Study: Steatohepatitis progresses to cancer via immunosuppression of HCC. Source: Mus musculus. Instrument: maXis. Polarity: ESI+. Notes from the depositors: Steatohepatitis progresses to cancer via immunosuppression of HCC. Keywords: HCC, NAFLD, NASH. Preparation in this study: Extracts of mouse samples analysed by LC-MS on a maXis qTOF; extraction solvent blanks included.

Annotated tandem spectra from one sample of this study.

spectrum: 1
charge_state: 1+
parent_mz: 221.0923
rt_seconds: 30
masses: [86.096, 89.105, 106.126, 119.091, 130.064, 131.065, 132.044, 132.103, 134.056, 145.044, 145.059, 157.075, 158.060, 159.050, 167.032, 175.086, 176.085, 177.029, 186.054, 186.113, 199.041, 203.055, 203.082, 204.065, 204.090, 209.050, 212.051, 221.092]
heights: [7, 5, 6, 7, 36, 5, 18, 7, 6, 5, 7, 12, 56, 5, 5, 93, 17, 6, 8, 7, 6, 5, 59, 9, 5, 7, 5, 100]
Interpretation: Likely formula C11H12N2O3 ([M+H]+, ion C11H13N2O3+). (p = 0.91).
Ranked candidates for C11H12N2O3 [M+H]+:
Oxindolylalanine, NC(CC1C(=O)Nc2ccccc21)C(=O)O, p=38%
2-amino-3-(3-hydroxyindol-3-yl)propanoic acid, NC(CC1(O)C=Nc2ccccc21)C(=O)O, p=6%
O=CC1CC2(O)c3ccccc3NC2(O)N1, p=4%
none of these, p=52%
Assigned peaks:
221.092: precursor
204.065: C11H10NO3+ (NH3 lost)
203.082: C11H11N2O2+ (H2O lost)
186.054: C11H8NO2+ (H2O + NH3 lost)
177.029: C8H5N2O3+ (C3H8 lost)
175.086: C10H11N2O+ (CH2O2 lost)
158.060: C10H8NO+ (CH5NO2 lost)
157.075: C10H9N2+ (CH2O2 + H2O lost)
132.044: C8H6NO+ (C3H7NO2 lost)

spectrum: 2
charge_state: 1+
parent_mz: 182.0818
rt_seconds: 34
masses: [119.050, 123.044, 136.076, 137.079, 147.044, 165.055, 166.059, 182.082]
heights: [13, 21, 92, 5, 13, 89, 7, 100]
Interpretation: [M+H]+, C9H11NO3, NC(Cc1ccc(O)cc1)C(=O)O, Tyrosine [level 2]. Compound class: Organic acids and derivatives > Carboxylic acids and derivatives.
Assigned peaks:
182.082: precursor
165.055: C9H9O3+ (NH3 lost)
147.044: C9H7O2+ (H2O + NH3 lost)
136.076: C8H10NO+ (CH2O2 lost)
123.044: C7H7O2+ (C2H5NO lost)
119.050: C8H7O+ (CH5NO2 lost)

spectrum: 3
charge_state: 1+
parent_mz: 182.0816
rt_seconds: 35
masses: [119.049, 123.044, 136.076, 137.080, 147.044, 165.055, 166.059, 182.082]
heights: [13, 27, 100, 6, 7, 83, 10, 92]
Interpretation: Putatively Tyrosine (C9H11NO3, [M+H]+): NC(Cc1ccc(O)cc1)C(=O)O. Compound class: Organic acids and derivatives > Carboxylic acids and derivatives.
Assigned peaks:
182.082: precursor
165.055: C9H9O3+ (NH3 lost)
147.044: C9H7O2+ (H2O + NH3 lost)
136.076: C8H10NO+ (CH2O2 lost)
123.044: C7H7O2+ (C2H5NO lost)
119.049: C8H7O+ (CH5NO2 lost)

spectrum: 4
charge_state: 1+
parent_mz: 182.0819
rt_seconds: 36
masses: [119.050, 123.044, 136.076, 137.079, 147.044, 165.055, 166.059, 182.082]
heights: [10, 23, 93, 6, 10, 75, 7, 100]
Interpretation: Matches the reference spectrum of Tyrosine. Formula C9H11NO3, ion [M+H]+, structure NC(Cc1ccc(O)cc1)C(=O)O. Regioisomers cannot be ruled out by MS2. Compound class: Organic acids and derivatives / Carboxylic acids and derivatives.
Assigned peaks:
182.082: precursor
165.055: C9H9O3+ (NH3 lost)
147.044: C9H7O2+ (H2O + NH3 lost)
136.076: C8H10NO+ (CH2O2 lost)
123.044: C7H7O2+ (C2H5NO lost)
119.050: C8H7O+ (CH5NO2 lost)

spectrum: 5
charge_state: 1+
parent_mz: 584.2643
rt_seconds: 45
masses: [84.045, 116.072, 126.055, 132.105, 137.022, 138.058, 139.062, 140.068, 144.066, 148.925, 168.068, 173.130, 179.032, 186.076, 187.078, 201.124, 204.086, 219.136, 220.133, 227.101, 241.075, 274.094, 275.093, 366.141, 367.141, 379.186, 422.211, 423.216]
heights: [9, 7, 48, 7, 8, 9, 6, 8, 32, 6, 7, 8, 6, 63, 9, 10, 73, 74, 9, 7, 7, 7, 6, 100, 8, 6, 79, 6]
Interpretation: Likely formula C23H41N3O14 ([M+H]+, ion C23H42N3O14+). (p = 0.92).
Assigned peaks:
422.211: C17H32N3O9+
366.141: C14H24NO10+
275.093: C15H15O5+
274.094: C11H16NO7+
241.075: C17H9N2+
220.133: C13H18NO2+
219.136: C9H19N2O4+
204.086: C8H14NO5+
201.124: C9H17N2O3+
186.076: C8H12NO4+
144.066: C6H10NO3+
126.055: C6H8NO2+
116.072: C5H10NO2+
84.045: C4H6NO+

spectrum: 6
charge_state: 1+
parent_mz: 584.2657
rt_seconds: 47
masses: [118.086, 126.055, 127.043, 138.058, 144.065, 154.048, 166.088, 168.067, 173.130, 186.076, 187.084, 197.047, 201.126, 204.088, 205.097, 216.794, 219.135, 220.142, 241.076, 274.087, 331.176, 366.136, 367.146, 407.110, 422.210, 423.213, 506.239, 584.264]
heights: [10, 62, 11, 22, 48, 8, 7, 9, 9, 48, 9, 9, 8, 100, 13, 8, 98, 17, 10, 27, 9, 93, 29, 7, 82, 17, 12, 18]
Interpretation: Likely formula C23H41N3O14 ([M+H]+, ion C23H42N3O14+). (p = 0.91).
Assigned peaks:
584.264: precursor
366.136: C9H24N3O12+
331.176: C16H27O7+
241.076: C17H9N2+
219.135: C9H19N2O4+
205.097: C11H13N2O2+
204.088: C8H14NO5+
186.076: C8H12NO4+
168.067: C8H10NO3+
144.065: C6H10NO3+
127.043: C9H5N+•
126.055: C6H8NO2+
118.086: C5H12NO2+

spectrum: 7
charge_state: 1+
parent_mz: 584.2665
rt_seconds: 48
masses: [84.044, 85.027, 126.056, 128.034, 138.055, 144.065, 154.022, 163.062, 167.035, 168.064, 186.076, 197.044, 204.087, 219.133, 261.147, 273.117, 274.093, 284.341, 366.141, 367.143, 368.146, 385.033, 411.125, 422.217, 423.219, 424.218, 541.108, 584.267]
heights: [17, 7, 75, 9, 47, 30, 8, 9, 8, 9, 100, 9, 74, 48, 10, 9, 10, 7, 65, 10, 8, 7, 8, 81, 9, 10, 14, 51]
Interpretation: Likely formula C23H41N3O14 ([M+H]+, ion C23H42N3O14+). (p = 0.90).
Assigned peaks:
584.267: precursor
424.218: C18H34NO10+
422.217: C22H32NO7+
411.125: C14H23N2O12+
366.141: C14H24NO10+
274.093: C11H16NO7+
261.147: C14H19N3O2+•
219.133: C9H19N2O4+
204.087: C8H14NO5+
197.044: C9H9O5+
186.076: C8H12NO4+
167.035: C8H7O4+
144.065: C6H10NO3+
138.055: C7H8NO2+
128.034: C5H6NO3+
126.056: C6H8NO2+
84.044: C4H6NO+

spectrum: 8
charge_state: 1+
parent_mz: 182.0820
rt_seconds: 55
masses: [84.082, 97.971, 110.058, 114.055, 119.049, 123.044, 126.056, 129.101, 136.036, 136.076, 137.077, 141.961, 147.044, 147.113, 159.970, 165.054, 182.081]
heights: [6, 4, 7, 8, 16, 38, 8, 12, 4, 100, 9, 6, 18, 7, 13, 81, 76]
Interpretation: C9H11NO3, [M+H]+: Tyrosine or an isomer (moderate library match). NC(Cc1ccc(O)cc1)C(=O)O. Belongs to Organic acids and derivatives > Carboxylic acids and derivatives.
Assigned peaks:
182.081: precursor
165.054: C9H9O3+ (NH3 lost)
147.044: C9H7O2+ (H2O + NH3 lost)
136.076: C8H10NO+ (CH2O2 lost)
123.044: C7H7O2+ (C2H5NO lost)
119.049: C8H7O+ (CH5NO2 lost)
